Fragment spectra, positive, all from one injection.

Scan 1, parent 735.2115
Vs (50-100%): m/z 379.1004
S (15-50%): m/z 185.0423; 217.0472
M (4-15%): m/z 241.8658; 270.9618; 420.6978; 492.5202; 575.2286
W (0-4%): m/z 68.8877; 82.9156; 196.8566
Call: Ion formula C32H40NaO18+; adduct and structure open. Elutes at 3.9 min.
Peak assignments: 185.0423: C6H10NaO5+; 217.0472: C10H10NaO4+; 379.1004: C16H20NaO9+

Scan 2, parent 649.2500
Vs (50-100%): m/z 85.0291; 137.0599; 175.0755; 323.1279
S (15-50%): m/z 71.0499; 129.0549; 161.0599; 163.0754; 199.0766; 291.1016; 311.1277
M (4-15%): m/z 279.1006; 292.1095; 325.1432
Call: Ion formula C32H41O14+; adduct and structure open. Elutes at 4.6 min.
Peak assignments: 71.0499: C4H7O+; 85.0291: C4H5O2+; 129.0549: C6H9O3+; 137.0599: C8H9O2+; 161.0599: C10H9O2+; 163.0754: C10H11O2+; 175.0755: C11H11O2+; 199.0766: C13H11O2+; 279.1006: C18H15O3+; 291.1016: C19H15O3+; 292.1095: C19H16O3+•; 311.1277: C19H19O4+; 323.1279: C20H19O4+; 325.1432: C20H21O4+

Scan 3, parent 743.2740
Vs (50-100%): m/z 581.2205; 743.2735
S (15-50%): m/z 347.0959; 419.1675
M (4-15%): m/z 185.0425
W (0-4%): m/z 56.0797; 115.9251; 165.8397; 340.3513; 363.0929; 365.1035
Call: Ion C32H48NaO18+, likely [M+Na]+ of C32H48O18; structure open. Elutes at 4.6 min.
Peak assignments: 185.0425: C6H10NaO5+; 363.0929: C14H19O11+; 365.1035: C21H17O6+; 419.1675: C20H28NaO8+; 581.2205: C26H38NaO13+; 743.2735: C32H48NaO18+ precursor

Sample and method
Sample origin: Lobelia cardinalis
Instrument: Orbitrap Fusion
Setting: botanical garden, adult live plants
Material: stem
Project: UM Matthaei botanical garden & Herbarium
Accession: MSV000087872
